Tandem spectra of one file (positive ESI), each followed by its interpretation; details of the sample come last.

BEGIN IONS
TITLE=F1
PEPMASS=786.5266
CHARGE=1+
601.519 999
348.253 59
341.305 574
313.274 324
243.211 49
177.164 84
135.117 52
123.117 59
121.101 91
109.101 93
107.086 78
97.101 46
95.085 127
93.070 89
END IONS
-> phosphatidylserine; PS 36:3; C42H76NO10P; [M+H]+. Retention 17.1 min.
Peak formulas, by exact mass: 601.519 C39H69O4+ | 348.253 C21H34NO3+ | 341.305 C21H41O3+ | 313.274 C19H37O3+ | 243.211 C18H27+ | 177.164 C13H21+ | 135.117 C10H15+ | 123.117 C9H15+ | 121.101 C9H13+ | 109.101 C8H13+ | 107.086 C8H11+ | 97.101 C7H13+ | 95.085 C7H11+ | 93.070 C7H9+

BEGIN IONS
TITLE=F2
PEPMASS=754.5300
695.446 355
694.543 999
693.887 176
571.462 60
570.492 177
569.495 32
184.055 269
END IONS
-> Unknown. Retention 17.2 min.

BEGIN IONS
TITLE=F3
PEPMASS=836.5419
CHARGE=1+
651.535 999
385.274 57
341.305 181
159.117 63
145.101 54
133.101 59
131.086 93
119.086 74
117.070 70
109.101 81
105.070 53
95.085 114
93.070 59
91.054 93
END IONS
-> PS 40:6, C46H78NO10P, [M+H]+; phosphatidylserine by its class-specific fragments. Only the total of carbons and double bonds is known. Retention 17.2 min.
Peak formulas, by exact mass: 385.274 C25H37O3+ | 341.305 C21H41O3+ | 159.117 C12H15+ | 145.101 C11H13+ | 133.101 C10H13+ | 131.086 C10H11+ | 119.086 C9H11+ | 117.070 C9H9+ | 109.101 C8H13+ | 105.070 C8H9+ | 95.085 C7H11+ | 93.070 C7H9+ | 91.054 C7H7+

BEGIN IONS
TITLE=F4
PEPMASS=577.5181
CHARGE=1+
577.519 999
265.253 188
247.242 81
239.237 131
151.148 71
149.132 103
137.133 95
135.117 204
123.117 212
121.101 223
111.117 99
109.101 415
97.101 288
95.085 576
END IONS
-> Ion formula C37H69O4+; adduct and structure open. Likely class: Glycerolipids. Estimated probability 1.00. Retention 17.2 min.
Peak formulas, by exact mass: 577.519 C37H69O4+ (precursor) | 265.253 C18H33O+ | 247.242 C18H31+ | 239.237 C16H31O+ | 151.148 C11H19+ | 149.132 C11H17+ | 137.133 C10H17+ | 135.117 C10H15+ | 123.117 C9H15+ | 121.101 C9H13+ | 111.117 C8H15+ | 109.101 C8H13+ | 97.101 C7H13+ | 95.085 C7H11+

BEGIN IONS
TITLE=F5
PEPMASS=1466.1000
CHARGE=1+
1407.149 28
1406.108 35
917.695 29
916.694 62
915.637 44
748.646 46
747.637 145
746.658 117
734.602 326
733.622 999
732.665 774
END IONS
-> No confident match or formula. Retention 18.7 min.

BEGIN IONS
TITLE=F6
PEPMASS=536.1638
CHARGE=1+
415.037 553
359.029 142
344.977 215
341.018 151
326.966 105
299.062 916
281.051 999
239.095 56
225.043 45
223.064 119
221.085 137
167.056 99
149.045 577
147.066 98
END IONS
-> No confident match or formula. Retention 19.0 min.

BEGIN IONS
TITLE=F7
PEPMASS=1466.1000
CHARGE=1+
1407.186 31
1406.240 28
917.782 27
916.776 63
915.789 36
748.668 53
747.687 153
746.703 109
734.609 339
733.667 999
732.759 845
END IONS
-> Not annotated. Retention 19.1 min.

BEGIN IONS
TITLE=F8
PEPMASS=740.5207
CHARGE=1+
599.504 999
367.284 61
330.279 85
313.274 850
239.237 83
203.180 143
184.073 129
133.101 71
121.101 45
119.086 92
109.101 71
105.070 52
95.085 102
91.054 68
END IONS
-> Ion formula C41H75NO8P+; adduct and structure open. Likely class: Glycerophospholipids. Estimated probability 1.00. Retention 19.3 min.
Peak formulas, by exact mass: 599.504 C39H67O4+ | 367.284 C22H39O4+ | 330.279 C22H36NO+ | 313.274 C19H37O3+ | 239.237 C16H31O+ | 203.180 C15H23+ | 184.073 C5H15NO4P+ | 133.101 C10H13+ | 121.101 C9H13+ | 119.086 C9H11+ | 109.101 C8H13+ | 105.070 C8H9+ | 95.085 C7H11+ | 91.054 C7H7+

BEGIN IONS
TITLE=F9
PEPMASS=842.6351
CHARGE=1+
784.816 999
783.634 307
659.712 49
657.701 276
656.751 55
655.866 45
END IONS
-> Unassigned. Retention 19.5 min.

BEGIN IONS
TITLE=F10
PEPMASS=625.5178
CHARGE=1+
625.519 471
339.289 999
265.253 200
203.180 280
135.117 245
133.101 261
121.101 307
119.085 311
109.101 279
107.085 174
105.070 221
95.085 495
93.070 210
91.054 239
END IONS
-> Ion formula C41H69O4+; adduct and structure open. Likely class: Glycerolipids. Estimated probability 0.98. Retention 19.5 min.
Peak formulas, by exact mass: 625.519 C41H69O4+ (precursor) | 339.289 C21H39O3+ | 265.253 C18H33O+ | 203.180 C15H23+ | 135.117 C10H15+ | 133.101 C10H13+ | 121.101 C9H13+ | 119.085 C9H11+ | 109.101 C8H13+ | 107.085 C8H11+ | 105.070 C8H9+ | 95.085 C7H11+ | 93.070 C7H9+ | 91.054 C7H7+

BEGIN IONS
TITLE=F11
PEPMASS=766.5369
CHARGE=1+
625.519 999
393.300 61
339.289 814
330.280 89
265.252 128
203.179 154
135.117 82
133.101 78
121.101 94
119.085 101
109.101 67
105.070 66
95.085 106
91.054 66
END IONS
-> Ion formula C43H77NO8P+; adduct and structure open. Likely class: Glycerophospholipids. Estimated probability 1.00. Retention 19.6 min.
Peak formulas, by exact mass: 625.519 C41H69O4+ | 393.300 C24H41O4+ | 339.289 C21H39O3+ | 330.280 C22H36NO+ | 265.252 C18H33O+ | 203.179 C15H23+ | 135.117 C10H15+ | 133.101 C10H13+ | 121.101 C9H13+ | 119.085 C9H11+ | 109.101 C8H13+ | 105.070 C8H9+ | 95.085 C7H11+ | 91.054 C7H7+

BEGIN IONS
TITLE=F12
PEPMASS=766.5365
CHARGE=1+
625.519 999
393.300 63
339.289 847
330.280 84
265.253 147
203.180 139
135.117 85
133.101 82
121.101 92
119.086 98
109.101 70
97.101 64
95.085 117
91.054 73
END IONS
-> Level 3: PE 38:5 | C43H76NO8P | [M+H]+. Sum composition; the individual chains are not resolved. Retention 19.7 min.
Peak formulas, by exact mass: 625.519 C41H69O4+ | 393.300 C24H41O4+ | 339.289 C21H39O3+ | 330.280 C22H36NO+ | 265.253 C18H33O+ | 203.180 C15H23+ | 135.117 C10H15+ | 133.101 C10H13+ | 121.101 C9H13+ | 119.086 C9H11+ | 109.101 C8H13+ | 97.101 C7H13+ | 95.085 C7H11+ | 91.054 C7H7+

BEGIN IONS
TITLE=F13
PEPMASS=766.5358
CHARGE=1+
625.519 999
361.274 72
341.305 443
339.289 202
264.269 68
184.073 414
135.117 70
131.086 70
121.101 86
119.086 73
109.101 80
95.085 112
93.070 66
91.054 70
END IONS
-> Ion formula C43H77NO8P+; adduct and structure open. Likely class: Glycerophospholipids. Estimated probability 1.00. Retention 20.1 min.
Peak formulas, by exact mass: 625.519 C41H69O4+ | 361.274 C23H37O3+ | 341.305 C21H41O3+ | 339.289 C21H39O3+ | 264.269 C18H34N+ | 184.073 C5H15NO4P+ | 135.117 C10H15+ | 131.086 C10H11+ | 121.101 C9H13+ | 119.086 C9H11+ | 109.101 C8H13+ | 95.085 C7H11+ | 93.070 C7H9+ | 91.054 C7H7+

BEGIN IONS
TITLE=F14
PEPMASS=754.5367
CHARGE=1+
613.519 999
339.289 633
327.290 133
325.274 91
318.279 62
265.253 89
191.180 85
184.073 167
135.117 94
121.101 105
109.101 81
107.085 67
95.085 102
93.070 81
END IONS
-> Ion formula C42H77NO8P+; adduct and structure open. Likely class: Glycerophospholipids. Estimated probability 0.99. Retention 20.1 min.
Peak formulas, by exact mass: 613.519 C40H69O4+ | 339.289 C21H39O3+ | 327.290 C20H39O3+ | 325.274 C20H37O3+ | 318.279 C21H36NO+ | 265.253 C18H33O+ | 191.180 C14H23+ | 184.073 C5H15NO4P+ | 135.117 C10H15+ | 121.101 C9H13+ | 109.101 C8H13+ | 107.085 C8H11+ | 95.085 C7H11+ | 93.070 C7H9+

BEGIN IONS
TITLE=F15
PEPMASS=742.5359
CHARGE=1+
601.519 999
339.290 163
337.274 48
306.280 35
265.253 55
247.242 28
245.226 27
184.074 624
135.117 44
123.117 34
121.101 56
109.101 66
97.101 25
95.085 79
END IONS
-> Ion formula C41H77NO8P+; adduct and structure open. Likely class: Glycerophospholipids. Estimated probability 1.00. Retention 20.2 min.
Peak formulas, by exact mass: 601.519 C39H69O4+ | 339.290 C21H39O3+ | 337.274 C21H37O3+ | 265.253 C18H33O+ | 184.074 C5H15NO4P+ | 135.117 C10H15+ | 121.101 C9H13+ | 109.101 C8H13+ | 95.085 C7H11+

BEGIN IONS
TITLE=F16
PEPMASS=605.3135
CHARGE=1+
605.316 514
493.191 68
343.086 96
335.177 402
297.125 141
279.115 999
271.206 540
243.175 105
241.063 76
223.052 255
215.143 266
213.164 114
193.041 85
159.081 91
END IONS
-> C33H50O6P2, seen as [M+H]+. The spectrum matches Bis (2,4-di-tert-butylphenyl) pentaerythritol diphosphite, CC(C)(C)c1ccc(OP2OCC3(CO2)COP(Oc2ccc(C(C)(C)C)cc2C(C)(C)C)OC3)c(C(C)(C)C)c1 (MSI level 2). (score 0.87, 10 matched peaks). Retention 20.5 min.
Peak formulas, by exact mass: 605.316 C33H51O6P2+ (precursor) | 335.177 C19H28O3P+ | 279.115 C15H20O3P+ | 271.206 C19H27O+ | 243.175 C17H23O+ | 223.052 C11H12O3P+ | 215.143 C15H19O+ | 213.164 C16H21+ | 159.081 C11H11O+

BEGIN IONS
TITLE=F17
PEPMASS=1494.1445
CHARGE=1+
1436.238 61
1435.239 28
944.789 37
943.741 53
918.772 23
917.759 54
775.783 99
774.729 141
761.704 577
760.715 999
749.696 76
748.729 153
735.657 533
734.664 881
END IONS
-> No annotation. Retention 20.6 min.

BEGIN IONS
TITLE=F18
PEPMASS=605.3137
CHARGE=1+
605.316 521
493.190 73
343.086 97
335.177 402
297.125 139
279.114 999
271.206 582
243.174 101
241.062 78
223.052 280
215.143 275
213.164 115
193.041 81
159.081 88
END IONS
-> [M+H]+, C33H50O6P2, c1(C(C)(C)C)cc(C(C)(C)C)ccc1OP1OCC2(CO1)COP(Oc1ccc(C(C)(C)C)cc1C(C)(C)C)OC2, Bis (2,4-di-tert-butylphenyl) pentaerythritol diphosphite [level 2]. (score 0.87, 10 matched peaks). Retention 20.7 min.
Peak formulas, by exact mass: 605.316 C33H51O6P2+ (precursor) | 335.177 C19H28O3P+ | 279.114 C15H20O3P+ | 271.206 C19H27O+ | 243.174 C17H23O+ | 223.052 C11H12O3P+ | 215.143 C15H19O+ | 213.164 C16H21+ | 159.081 C11H11O+

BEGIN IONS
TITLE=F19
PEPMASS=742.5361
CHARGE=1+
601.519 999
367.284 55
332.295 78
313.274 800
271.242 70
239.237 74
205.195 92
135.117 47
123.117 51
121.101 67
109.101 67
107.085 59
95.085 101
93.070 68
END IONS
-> Level 3: PE 36:3 | C41H76NO8P | [M+H]+. Retention 20.7 min.
Peak formulas, by exact mass: 601.519 C39H69O4+ | 367.284 C22H39O4+ | 332.295 C22H38NO+ | 313.274 C19H37O3+ | 271.242 C20H31+ | 239.237 C16H31O+ | 205.195 C15H25+ | 135.117 C10H15+ | 123.117 C9H15+ | 121.101 C9H13+ | 109.101 C8H13+ | 107.085 C8H11+ | 95.085 C7H11+ | 93.070 C7H9+

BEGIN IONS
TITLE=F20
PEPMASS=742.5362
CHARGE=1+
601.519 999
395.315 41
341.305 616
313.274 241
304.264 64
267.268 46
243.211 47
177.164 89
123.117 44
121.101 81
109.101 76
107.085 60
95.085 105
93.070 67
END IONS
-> Level 3: PE 36:3 | C41H76NO8P | [M+H]+. Sum composition; the individual chains are not resolved. Retention 20.9 min.
Peak formulas, by exact mass: 601.519 C39H69O4+ | 395.315 C24H43O4+ | 341.305 C21H41O3+ | 313.274 C19H37O3+ | 304.264 C20H34NO+ | 267.268 C18H35O+ | 243.211 C18H27+ | 177.164 C13H21+ | 123.117 C9H15+ | 121.101 C9H13+ | 109.101 C8H13+ | 107.085 C8H11+ | 95.085 C7H11+ | 93.070 C7H9+

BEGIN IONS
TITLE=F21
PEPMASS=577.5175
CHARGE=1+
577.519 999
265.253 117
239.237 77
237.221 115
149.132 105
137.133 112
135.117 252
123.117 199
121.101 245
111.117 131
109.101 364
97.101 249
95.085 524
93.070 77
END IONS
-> Ion formula C37H69O4+; adduct and structure open. Likely class: Glycerolipids. Estimated probability 1.00. Retention 21.1 min.
Peak formulas, by exact mass: 577.519 C37H69O4+ (precursor) | 265.253 C18H33O+ | 239.237 C16H31O+ | 237.221 C16H29O+ | 149.132 C11H17+ | 137.133 C10H17+ | 135.117 C10H15+ | 123.117 C9H15+ | 121.101 C9H13+ | 111.117 C8H15+ | 109.101 C8H13+ | 97.101 C7H13+ | 95.085 C7H11+ | 93.070 C7H9+

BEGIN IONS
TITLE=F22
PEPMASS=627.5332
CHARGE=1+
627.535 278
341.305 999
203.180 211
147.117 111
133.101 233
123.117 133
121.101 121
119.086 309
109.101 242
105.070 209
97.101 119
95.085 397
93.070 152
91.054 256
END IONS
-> Ion C41H71O4+, likely [M+H-H2O]+ of C41H72O5; structure open. Likely class: Glycerolipids. Estimated probability 0.95. Retention 21.2 min.
Peak formulas, by exact mass: 627.535 C41H71O4+ (precursor) | 341.305 C21H41O3+ | 203.180 C15H23+ | 147.117 C11H15+ | 133.101 C10H13+ | 123.117 C9H15+ | 121.101 C9H13+ | 119.086 C9H11+ | 109.101 C8H13+ | 105.070 C8H9+ | 97.101 C7H13+ | 95.085 C7H11+ | 93.070 C7H9+ | 91.054 C7H7+

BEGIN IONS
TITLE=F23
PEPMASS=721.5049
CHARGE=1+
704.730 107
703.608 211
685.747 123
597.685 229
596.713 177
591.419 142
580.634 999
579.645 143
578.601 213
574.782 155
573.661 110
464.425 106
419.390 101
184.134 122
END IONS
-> Not annotated. Retention 21.3 min.

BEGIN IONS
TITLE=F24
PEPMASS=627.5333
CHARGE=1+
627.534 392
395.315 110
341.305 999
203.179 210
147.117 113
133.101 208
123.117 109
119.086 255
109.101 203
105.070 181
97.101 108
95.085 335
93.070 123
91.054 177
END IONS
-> Ion formula C41H71O4+; adduct and structure open. Likely class: Glycerolipids. Estimated probability 0.96. Retention 21.3 min.
Peak formulas, by exact mass: 627.534 C41H71O4+ (precursor) | 395.315 C24H43O4+ | 341.305 C21H41O3+ | 203.179 C15H23+ | 147.117 C11H15+ | 133.101 C10H13+ | 123.117 C9H15+ | 119.086 C9H11+ | 109.101 C8H13+ | 105.070 C8H9+ | 97.101 C7H13+ | 95.085 C7H11+ | 93.070 C7H9+ | 91.054 C7H7+

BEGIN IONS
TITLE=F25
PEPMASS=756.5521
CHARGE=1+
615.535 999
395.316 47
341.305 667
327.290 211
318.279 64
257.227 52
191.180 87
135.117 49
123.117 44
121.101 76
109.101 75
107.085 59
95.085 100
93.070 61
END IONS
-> [M+H]+ of PE 37:3, C42H78NO8P (rule-based lipid annotation). Only the total of carbons and double bonds is known. Retention 21.6 min.
Peak formulas, by exact mass: 615.535 C40H71O4+ | 395.316 C24H43O4+ | 341.305 C21H41O3+ | 327.290 C20H39O3+ | 318.279 C21H36NO+ | 257.227 C19H29+ | 191.180 C14H23+ | 135.117 C10H15+ | 123.117 C9H15+ | 121.101 C9H13+ | 109.101 C8H13+ | 107.085 C8H11+ | 95.085 C7H11+ | 93.070 C7H9+

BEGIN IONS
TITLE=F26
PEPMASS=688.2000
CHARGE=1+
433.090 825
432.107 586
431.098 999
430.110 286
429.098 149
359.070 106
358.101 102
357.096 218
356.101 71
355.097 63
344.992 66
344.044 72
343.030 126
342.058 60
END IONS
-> No annotation. Retention 21.9 min.

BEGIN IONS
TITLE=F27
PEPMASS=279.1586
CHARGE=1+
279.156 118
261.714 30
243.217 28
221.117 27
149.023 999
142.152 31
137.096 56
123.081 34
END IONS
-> Ion C16H23O4+, likely [M+H]+ of C16H22O4; structure open. Likely class: Benzene and substituted derivatives. Estimated probability 0.96. Retention 22.0 min.
Candidates for C16H22O4 [M+H]+, with the chance of each: Dibutyl phthalate, CCCCOC(=O)c1ccccc1C(=O)OCCCC 30% | Diisobutyl phthalate, CC(C)COC(=O)c1ccccc1C(=O)OCC(C)C 6% | Octyl hydrogen phthalate, CCCCCCCCOC(=O)c1ccccc1C(=O)O 4% | something else 60%
Peak formulas, by exact mass: 279.156 C16H23O4+ (precursor) | 149.023 C8H5O3+ | 137.096 C9H13O+

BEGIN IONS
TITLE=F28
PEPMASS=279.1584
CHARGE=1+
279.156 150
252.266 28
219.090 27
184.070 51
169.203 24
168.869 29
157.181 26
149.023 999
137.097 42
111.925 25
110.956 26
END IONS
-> Ion C16H23O4+, likely [M+H]+ of C16H22O4; structure open. Likely class: Benzene and substituted derivatives. Estimated probability 0.97. Retention 22.1 min.
Candidates for C16H22O4 [M+H]+, with the chance of each: Dibutyl phthalate, CCCCOC(=O)c1ccccc1C(=O)OCCCC 30% | Diisobutyl phthalate, CC(C)COC(=O)c1ccccc1C(=O)OCC(C)C 6% | Octyl hydrogen phthalate, CCCCCCCCOC(=O)c1ccccc1C(=O)O 5% | something else 59%
Peak formulas, by exact mass: 279.156 C16H23O4+ (precursor) | 149.023 C8H5O3+ | 137.097 C9H13O+

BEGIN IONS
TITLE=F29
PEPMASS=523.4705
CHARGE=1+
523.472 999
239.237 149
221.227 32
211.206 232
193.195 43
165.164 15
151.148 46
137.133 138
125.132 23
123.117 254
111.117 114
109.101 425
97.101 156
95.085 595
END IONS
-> Ion formula C33H63O4+; adduct and structure open. Likely class: Glycerolipids. Estimated probability 0.96. Retention 22.2 min.
Peak formulas, by exact mass: 523.472 C33H63O4+ (precursor) | 239.237 C16H31O+ | 221.227 C16H29+ | 211.206 C14H27O+ | 193.195 C14H25+ | 151.148 C11H19+ | 137.133 C10H17+ | 123.117 C9H15+ | 111.117 C8H15+ | 109.101 C8H13+ | 97.101 C7H13+ | 95.085 C7H11+

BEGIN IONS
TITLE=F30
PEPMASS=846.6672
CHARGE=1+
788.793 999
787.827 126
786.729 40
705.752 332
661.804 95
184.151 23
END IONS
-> No annotation. Retention 22.2 min.

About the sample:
Sample origin: Homo sapiens
Mass spectrometer: LTQ Orbitrap Velos
Study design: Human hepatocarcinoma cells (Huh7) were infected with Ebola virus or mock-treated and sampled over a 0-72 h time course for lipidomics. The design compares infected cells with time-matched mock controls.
Run details: material: hepatocarcinoma cell line cells; method: lipidomics LC-MS/MS positive mode, LTQ Orbitrap Velos; extract: chloroform/methanol lipid phase (MPLEx); treatment: mock infection (no virus); time: 72 h
Project: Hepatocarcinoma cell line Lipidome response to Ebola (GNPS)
